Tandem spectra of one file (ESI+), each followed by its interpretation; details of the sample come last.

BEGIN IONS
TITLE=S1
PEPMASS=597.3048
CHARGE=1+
67.054 3
81.070 4
93.070 4
151.039 5 C8H7O3+
213.091 3
229.086 12 C14H13O3+
241.085 3
256.072 2
257.080 10 C15H13O4+
259.096 12 C15H15O4+
273.075 7 C15H13O5+
277.216 5 C18H29O2+
285.075 26 C16H13O5+
303.086 100 C16H15O6+
304.089 8
311.091 3
543.273 3
561.283 5 C34H41O7+ loss of 2 H2O
END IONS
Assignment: Ion formula C34H45O9+; adduct and structure open. (p = 0.95). Retention 6.8 min.

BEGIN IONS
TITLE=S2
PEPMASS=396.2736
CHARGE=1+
67.054 6 C5H7+
69.070 6 C5H9+
74.024 10 C2H4NO2+
81.070 11 C6H9+
83.085 3
88.039 35 C3H6NO2+
93.070 3
95.085 10 C7H11+
109.101 6 C8H13+
116.034 19 C4H6NO3+
119.085 5 C9H11+
121.101 3
123.117 4
134.045 100 C4H8NO4+
161.133 3
245.226 4
263.237 4
396.276 5 precursor
END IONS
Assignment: Ion C22H38NO5+, likely [M+H]+ of C22H37NO5; structure open. Likely class: Carboxylic acids and derivatives. (p = 0.98). Retention 6.9 min.

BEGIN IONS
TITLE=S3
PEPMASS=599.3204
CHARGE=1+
81.070 3
93.070 2
95.085 3
107.085 2
121.101 2
151.039 3
213.091 3
229.085 11 C14H13O3+
241.086 3
257.080 8 C15H13O4+
259.096 11 C15H15O4+
273.075 7 C15H13O5+
279.231 5 C18H31O2+
285.075 24 C16H13O5+
303.086 100 C16H15O6+
304.089 8
545.289 2
563.299 3
END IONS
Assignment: Ion formula C34H47O9+; adduct and structure open. (p = 0.97). Retention 7.0 min.

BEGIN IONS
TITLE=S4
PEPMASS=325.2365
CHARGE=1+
62.060 54
67.054 11 C5H7+
79.054 11 C6H7+
81.033 16 C5H5O+
81.070 21 C6H9+
83.085 17 C6H11+
95.049 20 C6H7O+
95.085 11 C7H11+
105.070 8 C8H9+
107.085 10 C8H11+
109.065 54 C7H9O+
137.060 100 C8H9O2+
147.117 9 C11H15+
165.127 63 C11H17O+
275.200 24 C18H27O2+ loss of CH6O2
307.227 96 C19H31O3+ loss of H2O
307.262 9
308.230 11
END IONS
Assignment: Ion C19H33O4+, likely [M+H]+ of C19H32O4; structure open. (p = 0.93). Retention 6.6 min.

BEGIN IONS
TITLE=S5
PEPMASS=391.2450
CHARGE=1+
57.070 11 C4H9+
69.070 3
71.086 15 C5H11+
81.070 2
95.086 2
107.085 1
109.101 1
147.117 3
149.023 100 C8H5O3+
150.027 4
161.133 1
167.034 13 C8H7O4+
190.050 2
321.106 4
331.224 65 C19H32NaO3+ loss of C2H4O2
332.227 8
351.161 4
391.246 6 precursor
END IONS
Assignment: Ion C21H36NaO5+, likely [M+Na]+ of C21H36O5; structure open. (p = 0.92). Retention 7.0 min.
Structure candidates for C21H36O5 [M+Na]+, most likely first: 1,2r-diacetoxy-4r-hydroxy-n-heptadeca-16-yne, C#CCCCCCCCCCCCC(O)CC(COC(C)=O)OC(C)=O 0.10 | [(2R,4R)-2-acetyloxy-1-hydroxyheptadec-16-yn-4-yl] acetate, C#CCCCCCCCCCCCC(CC(CO)OC(C)=O)OC(C)=O 0.10 | 1,4r-diacetoxy-2r-hydroxy-n-heptadec-16-yne, C#CCCCCCCCCCCCC(CC(O)COC(C)=O)OC(C)=O 0.04 | none of these 0.76

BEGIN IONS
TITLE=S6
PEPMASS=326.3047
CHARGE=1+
57.070 10 C4H9+
62.060 41 C2H8NO+
67.054 4
69.070 5 C5H9+
71.086 8 C5H11+
81.070 5 C6H9+
83.085 4 C6H11+
85.101 5 C6H13+
88.076 100 C4H10NO+
95.085 6 C7H11+
102.091 3
109.101 3
261.894 5
284.294 84 C18H38NO+ loss of C2H2O
284.910 4
285.298 29
309.278 3
326.304 68 precursor
END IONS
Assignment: Fragments are those of a N-acylethanolamine. Mass fits NAE 18:1, C20H39NO2, as [M+H]+. Double-bond position and branching are not determined. Retention 8.5 min.

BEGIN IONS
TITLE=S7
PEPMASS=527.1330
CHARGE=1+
109.028 41 C6H5O2+
151.039 100 C8H7O3+
295.059 16 C17H11O5+
321.039 14
339.049 16 C18H11O7+
343.060 37 C21H11O5+
371.054 24
377.101 37 C22H17O6+
385.070 35 C23H13O6+
389.065 20 C22H13O7+
403.081 65 C23H15O7+
413.065 32 C24H13O7+
431.075 14 C24H15O8+ loss of C6H8O
445.091 47 C25H17O8+ loss of C5H6O
485.122 16 C28H21O8+ loss of C2H2O
495.107 37 C29H19O8+ loss of CH4O
509.122 13 C30H21O8+ loss of H2O
527.133 30 precursor
END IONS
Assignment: Ion C30H23O9+, likely [M+H]+ of C30H22O9; structure open. (p = 0.95). Retention 7.0 min.

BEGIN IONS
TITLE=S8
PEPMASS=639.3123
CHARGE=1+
184.073 5 C9H12O4+•
241.086 3 C15H13O3+
263.067 2 C15H12NaO3+
285.075 2 C16H13O5+
303.087 2
307.057 8 C16H12NaO5+
319.224 17 C18H32NaO3+
320.227 1
325.068 18 C16H14NaO6+
326.071 2
337.234 34 C18H34NaO4+
338.237 3
343.079 3 C16H16NaO7+
603.292 10
604.298 2
621.302 35 C34H46NaO9+ loss of H2O
622.304 7
639.311 100 precursor
END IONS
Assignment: Ion C34H48NaO10+, likely [M+Na]+ of C34H48O10; structure open. (p = 0.98). Retention 7.0 min.
Structure candidates for C34H48O10 [M+Na]+, most likely first: CCCCCC(O)C(O)CC=CCCCCCCCC(=O)OCc1cc(OC)cc(O)c1Oc1cc(C)cc(O)c1C(=O)O (in silico) 0.09 | CCCCCC=CCC(O)C(O)CCCCCCCC(=O)OCc1cc(OC)cc(O)c1Oc1cc(C)cc(O)c1C(=O)O (in silico) 0.03 | none of these 0.88

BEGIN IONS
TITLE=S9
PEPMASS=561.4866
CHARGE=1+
57.070 9 C4H9+
67.054 18 C5H7+
69.070 14 C5H9+
71.085 10 C5H11+
81.070 24 C6H9+
83.085 13 C6H11+
89.060 12
95.085 28 C7H11+
97.101 9 C7H13+
109.101 15 C8H13+
119.085 8 C9H11+
121.101 9
123.117 8 C9H15+
135.117 10 C10H15+
285.075 21
543.276 8
543.476 9 C36H63O3+ loss of H2O
561.486 100 precursor
END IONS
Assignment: Ion formula C36H65O4+; adduct and structure open. (p = 0.99). Retention 6.8 min.

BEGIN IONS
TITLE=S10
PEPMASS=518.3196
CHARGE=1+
57.070 2 C4H9+
60.081 1 C3H10N+
71.086 2 C5H11+
85.101 1
86.096 16 C5H12N+
95.085 1 C7H11+
104.107 100 C5H14NO+
105.110 2
146.981 21 C2H5NaO4P+
220.094 1
313.273 11 C19H37O3+
314.277 1
415.221 2 C19H37NaO6P+
431.276 4
459.247 55 C21H41NaO7P+ loss of C3H9N
460.251 7
518.321 22 precursor
END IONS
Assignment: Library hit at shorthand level: LPC 16:0 | C24H50NO7P | [M+Na]+. The spectrum gives chain length, not branching or attachment site. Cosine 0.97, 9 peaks. Retention 6.5 min.

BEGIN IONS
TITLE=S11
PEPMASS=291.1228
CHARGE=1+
67.054 6 C5H7+
81.070 9 C6H9+
93.070 6 C7H9+
95.049 6 C6H7O+
95.085 7 C7H11+
107.085 6 C8H11+
109.065 16 C7H9O+
137.060 23 C8H9O2+
163.111 9 C11H15O+
165.127 11
201.091 7 C13H13O2+ loss of C3H6O3
229.086 23 C14H13O3+ loss of C2H6O2
237.112 10 C13H17O4+ loss of C3H2O
239.070 7 C15H11O3+ loss of CH8O2
257.080 100 C15H13O4+ loss of CH6O
258.084 8
275.091 36 C15H15O5+ loss of CH4
275.200 12
END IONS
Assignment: Ion formula C16H19O5+; adduct and structure open. (p = 0.97). Retention 6.8 min.

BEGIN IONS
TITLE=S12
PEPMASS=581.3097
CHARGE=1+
67.054 11 C5H7+
69.070 14 C5H9+
81.070 25 C6H9+
147.117 13 C11H15+
151.039 15 C8H7O3+
184.170 19
285.075 100 C16H13O5+
311.091 18 C18H15O5+
315.086 34 C17H15O6+
323.091 20 C19H15O5+
367.154 27 C22H23O5+
381.169 90 C23H25O5+
382.175 11
413.268 14 C26H37O4+
545.290 31 C34H41O6+ loss of 2 H2O
563.299 50 C34H43O7+ loss of H2O
564.300 12
581.306 17 precursor
END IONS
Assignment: Ion formula C34H45O8+; adduct and structure open. (p = 0.93). Retention 7.4 min.

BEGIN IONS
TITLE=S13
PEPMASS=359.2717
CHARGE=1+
57.070 12 C4H9+
71.086 10 C5H11+
72.044 19 C3H6NO+
78.037 14 C2H8NS+
85.101 8 C6H13+
95.085 12 C7H11+
102.037 23 C4H8NS+
114.037 8 C5H8NS+
131.064 19 C5H11N2S+
132.048 24 C5H10NOS+
149.074 100 C5H13N2OS+
211.205 25 C14H27O+
214.107 13
240.231 11 C15H30NO+
272.080 9
282.242 90 C17H32NO2+ loss of C2H7NS
283.245 8
359.273 48 precursor
END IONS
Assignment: Ion C19H39N2O2S+, likely [M+H]+ of C19H38N2O2S; structure open. (p = 0.91). Retention 7.4 min.
Structure candidates for C19H38N2O2S [M+H]+, most likely first: CCCCCCCCCCCCCC(=O)NCCC(=O)NCCS (in silico) 0.20 | none of these 0.80

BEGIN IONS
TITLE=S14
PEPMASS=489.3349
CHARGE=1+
72.044 15 C3H6NO+
78.037 10 C2H8NS+
95.085 9 C7H11+
102.037 19 C4H8NS+
114.037 10 C5H8NS+
131.064 15 C5H11N2S+
132.048 24 C5H10NOS+
149.074 100 C5H13N2OS+
211.205 25 C14H27O+
240.232 10 C15H30NO+
261.126 17
282.242 89 C17H32NO2+
359.272 98 C19H39N2O2S+
360.275 12
392.066 10
449.302 13
471.324 56 C25H47N2O4S+ loss of H2O
472.327 10
END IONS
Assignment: Ion C25H49N2O5S+, likely [M+H]+ of C25H48N2O5S; structure open. (p = 0.99). Retention 7.4 min.
Structure candidates for C25H48N2O5S [M+H]+, most likely first: CCCCCCCCCCCCCC(=O)SCCNC(=O)CCNC(=O)C(O)C(C)(C)CO (in silico) 0.12 | none of these 0.88

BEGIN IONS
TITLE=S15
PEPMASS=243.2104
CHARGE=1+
57.070 4 C4H9+
71.085 3 C5H11+
81.070 4 C6H9+
91.054 3 C7H7+
105.070 4 C8H9+
117.070 5 C9H9+
119.085 4 C9H11+
121.101 4
131.085 21 C10H11+
133.101 4 C10H13+
145.101 17 C11H13+ loss of C7H14
147.117 3 C11H15+ loss of C7H12
159.117 16 C12H15+ loss of C6H12
161.132 6 C12H17+ loss of C6H10
173.132 14 C13H17+ loss of C5H10
187.148 7 C14H19+ loss of C4H8
201.163 4 C15H21+ loss of C3H6
243.210 100 precursor
END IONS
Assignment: Ion formula C18H27+; adduct and structure open. (p = 1.00). Retention 6.5 min.

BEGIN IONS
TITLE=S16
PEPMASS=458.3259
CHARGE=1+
57.070 11 C4H9+
69.070 47 C5H9+
81.070 13 C6H9+
83.085 16 C6H11+
87.044 12 C4H7O2+
93.070 18 C7H9+
95.085 14 C7H11+
107.085 11 C8H11+
109.101 15 C8H13+
121.101 9
123.117 9 C9H15+
135.080 15 C9H11O+
147.117 15 C11H15+
153.091 36 C9H13O2+
219.101 100 C13H15O3+
311.293 17 C20H39O2+
423.289 14 C28H39O3+ loss of H2O + NH3
441.301 21
END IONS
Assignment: Ion formula C28H44NO4+; adduct and structure open. (p = 0.99). Retention 7.9 min.

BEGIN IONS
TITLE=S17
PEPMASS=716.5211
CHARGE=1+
57.070 10 C4H9+
67.054 10 C5H7+
69.070 5 C5H9+
71.085 9 C5H11+
81.070 14 C6H9+
83.085 6 C6H11+
85.101 7 C6H13+
95.085 16 C7H11+
109.101 8 C8H13+
123.117 5 C9H15+
184.073 26 C5H15NO4P+
185.077 5
282.279 16 C18H36NO+
306.278 100 C20H36NO+
307.282 13
313.273 24 C19H37O3+
575.502 35 C37H67O4+
576.506 9
END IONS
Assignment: Ion formula C39H75NO8P+; adduct and structure open. Likely class: Glycerophospholipids. (p = 0.96). Retention 7.6 min.

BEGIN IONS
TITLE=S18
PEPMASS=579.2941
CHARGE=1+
67.054 9 C5H7+
81.070 12 C6H9+
93.070 12 C7H9+
95.085 10 C7H11+
151.039 36 C8H7O3+
229.086 13 C14H13O3+
257.080 28 C15H13O4+
259.096 9 C15H15O4+
273.075 17 C15H13O5+
275.200 9 C18H27O2+
285.075 100 C16H13O5+
286.079 8
303.086 69 C16H15O6+
311.091 18 C18H15O5+
323.091 10 C19H15O5+
543.273 14 C34H39O6+ loss of 2 H2O
561.284 26 C34H41O7+ loss of H2O
579.294 9 precursor
END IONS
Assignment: Ion formula C34H43O8+; adduct and structure open. (p = 0.99). Retention 6.6 min.

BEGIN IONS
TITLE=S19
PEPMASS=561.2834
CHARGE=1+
67.054 11 C5H7+
69.070 10 C5H9+
81.070 13 C6H9+
93.070 12 C7H9+
95.085 12 C7H11+
107.085 9 C8H11+
151.039 36 C8H7O3+
257.080 18 C15H13O4+
273.075 16 C15H13O5+
285.075 100 C16H13O5+
286.079 9
311.091 24 C18H15O5+
323.091 16 C19H15O5+
381.169 9 C23H25O5+
473.287 26
474.290 10
543.273 33 C34H39O6+ loss of H2O
561.282 52 precursor
END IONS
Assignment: Ion formula C34H41O7+; adduct and structure open. This ion alone may not settle the call. (p = 0.92). Retention 6.7 min.

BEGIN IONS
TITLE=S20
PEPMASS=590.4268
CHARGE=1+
57.070 16 C4H9+
71.086 41 C5H11+
85.101 27 C6H13+
87.044 14 C4H7O2+
89.060 100
121.065 21 C8H9O+
131.070 5 C6H11O3+
133.086 66
147.080 9 C10H11O+
165.091 16 C10H13O2+
177.112 20
209.117 6 C12H17O3+
247.205 23 C17H27O+
291.231 32 C19H31O2+
335.258 6
447.258 9 C22H39O9+
573.398 15 C31H57O9+ loss of NH3
590.426 6 precursor
END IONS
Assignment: Ion formula C31H60NO9+; adduct and structure open. (p = 1.00). Retention 7.1 min.

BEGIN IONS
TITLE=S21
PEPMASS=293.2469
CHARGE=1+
67.054 73 C5H7+
79.054 37 C6H7+
81.070 96 C6H9+
93.070 88 C7H9+
95.085 88 C7H11+
107.085 88 C8H11+
109.101 47 C8H13+
121.101 100
131.085 45 C10H11+
135.080 41 C9H11O+
135.117 57 C10H15+
145.101 35 C11H13+
149.096 85 C10H13O+
163.111 44 C11H15O+
219.210 80 C16H27+ loss of C3H6O2
243.210 68 C18H27+ loss of CH6O2
261.221 100 C18H29O+ loss of CH4O
293.247 52 precursor
END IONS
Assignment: Ion formula C19H33O2+; adduct and structure open. (p = 1.00). Retention 6.5 min.

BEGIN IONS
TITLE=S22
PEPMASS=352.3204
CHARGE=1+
67.054 47 C5H7+
69.070 31 C5H9+
81.070 93 C6H9+
83.085 27 C6H11+
90.055 18
93.070 19 C7H9+
95.085 99 C7H11+
97.101 23 C7H13+
107.085 20 C8H11+
109.101 61 C8H13+
121.101 22
123.117 34 C9H15+
135.116 17 C10H15+
137.132 17 C10H17+
306.278 27 C20H36NO+ loss of C2H6O
317.284 18 C22H37O+ loss of H2O + NH3
335.294 100 C22H39O2+ loss of NH3
352.321 28 precursor
END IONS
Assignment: Ion formula C22H42NO2+; adduct and structure open. (p = 1.00). Retention 7.7 min.

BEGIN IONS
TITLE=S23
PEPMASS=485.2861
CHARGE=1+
57.034 2
57.070 13
69.070 4
71.085 11
81.070 5
83.085 5
85.101 8
95.085 8
97.101 3
98.984 6
109.101 5 C8H13+
155.010 13 C3H8O5P+
170.154 11
173.021 3 C3H10O6P+
239.236 2 C16H31O+
313.273 100 C19H37O3+
314.276 11
449.266 4 C22H42O7P+ loss of 2 H2O
END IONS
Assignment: Tentative: LPG 16:0 (C22H45O9P, [M+H]+). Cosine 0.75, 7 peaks. Retention 6.5 min.

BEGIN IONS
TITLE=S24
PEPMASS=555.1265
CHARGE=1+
109.028 16 C6H5O2+
135.044 7 C8H7O2+
151.039 17 C8H7O3+
255.065 13 C15H11O4+
387.087 6
389.063 6
401.028 4
403.078 9
405.096 42 C23H17O7+
406.098 5
431.075 85 C24H15O8+
432.079 10
455.075 7 C26H15O8+
473.087 7 C26H17O9+ loss of C5H6O
478.103 4
506.098 5
537.118 10 C31H21O9+ loss of H2O
555.128 100 precursor
END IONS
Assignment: Ion C31H23O10+, likely [M+H]+ of C31H22O10; structure open. (p = 0.98). Retention 7.6 min.

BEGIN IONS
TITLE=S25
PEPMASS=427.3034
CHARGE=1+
55.055 14 C4H7+
67.054 32 C5H7+
69.034 89 C4H5O+
69.070 34 C5H9+
81.070 53 C6H9+
83.049 37 C5H7O+
83.085 21 C6H11+
85.028 15 C4H5O2+
95.085 57 C7H11+
99.044 25 C5H7O2+
109.101 33 C8H13+
111.044 27 C6H7O2+
121.101 15
123.117 19 C9H15+
129.054 100 C6H9O3+
147.065 18 C6H11O4+
263.236 17 C18H31O+
409.297 25
END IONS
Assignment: Ion formula C24H43O6+; adduct and structure open. Likely class: Fatty Acyls. (p = 0.96). Retention 6.8 min.
Structure candidates, most likely first: CCCCCC=CCC=CCCCCCCCC(=O)OC(CO)C1OCC(O)C1O as [M+H]+ 0.09 | CCCCCCC(O)CC=CCCCCCCCC(=O)OC(CO)C1OCC(O)C1O as [M+H-H2O]+ 0.04 | none of these 0.87

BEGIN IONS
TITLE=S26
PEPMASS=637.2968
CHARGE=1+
241.085 4 C15H13O3+
263.067 3 C15H12NaO3+
281.077 1
285.075 2 C16H13O5+
303.086 1
307.057 9 C16H12NaO5+
317.208 27 C18H30NaO3+
318.212 3
325.068 23 C16H14NaO6+
326.071 2
335.218 43 C18H32NaO4+
336.222 4
343.078 6 C16H16NaO7+
601.276 11
602.280 2
619.286 34 C34H44NaO9+ loss of H2O
620.289 7
637.296 100 precursor
END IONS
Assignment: Ion C34H46NaO10+, likely [M+Na]+ of C34H46O10; structure open. (p = 0.95). Retention 6.6 min.

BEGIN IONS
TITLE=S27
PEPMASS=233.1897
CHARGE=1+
57.070 4 C4H9+
67.054 16 C5H7+
69.070 4 C5H9+
79.054 7 C6H7+
81.070 20 C6H9+
83.085 3 C6H11+
93.070 11 C7H9+
95.085 20 C7H11+
107.085 9 C8H11+
109.101 8 C8H13+
121.101 37
123.117 3 C9H15+
135.117 33 C10H15+ loss of C6H10O
137.132 4 C10H17+ loss of C6H8O
149.132 11 C11H17+ loss of C5H8O
151.148 6 C11H19+ loss of C5H6O
217.159 7 C15H21O+ loss of CH4
233.190 100 precursor
END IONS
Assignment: Ion formula C16H25O+; adduct and structure open. (p = 1.00). Retention 7.1 min.
Structure candidates for C16H24O [M+H]+, most likely first: 1-(2,6,6-Trimethyl-2-cyclohexen-1-yl)-1,6-heptadien-3-one, C=CCCC(=O)C=CC1C(C)=CCCC1(C)C 0.07 | 2,6-ditert-butyl-4-ethenylphenol, C=Cc1cc(C(C)(C)C)c(O)c(C(C)(C)C)c1 0.05 | none of these 0.88

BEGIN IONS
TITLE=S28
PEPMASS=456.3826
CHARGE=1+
55.054 12 C4H7+
67.054 34 C5H7+
69.070 25 C5H9+
79.054 5 C6H7+
81.070 53 C6H9+
83.085 14 C6H11+
93.070 8 C7H9+
95.085 46 C7H11+
97.101 6 C7H13+
107.085 8 C8H11+
109.101 20 C8H13+
121.101 7
123.117 8 C9H15+
135.117 4
137.132 4 C10H17+
307.262 95 C20H35O2+
308.266 12
456.383 100 precursor
END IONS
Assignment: Tentative composition C30H50NO2+. (p = 0.78). Retention 8.0 min.

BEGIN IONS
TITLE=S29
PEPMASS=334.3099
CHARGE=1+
67.054 56 C5H7+
69.070 22 C5H9+
81.070 90 C6H9+
93.070 24 C7H9+
95.085 100 C7H11+
107.085 21 C8H11+
109.101 69 C8H13+
121.101 32
123.117 43 C9H15+
135.117 27 C10H15+
137.132 19 C10H17+
230.874 35
270.868 32
288.879 38
293.057 21
311.895 21
317.283 75 C22H37O+ loss of NH3
334.309 50 precursor
END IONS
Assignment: Ion formula C22H40NO+; adduct and structure open. (p = 1.00). Retention 8.4 min.

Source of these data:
Organism: Alternaria
Instrument: Q Exactive
Preparation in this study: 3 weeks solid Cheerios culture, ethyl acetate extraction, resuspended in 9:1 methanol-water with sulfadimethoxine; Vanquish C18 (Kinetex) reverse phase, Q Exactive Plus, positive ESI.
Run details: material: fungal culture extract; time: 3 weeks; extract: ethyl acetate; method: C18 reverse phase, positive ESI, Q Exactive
Project: Chemical and Genetic Fungal Diversity
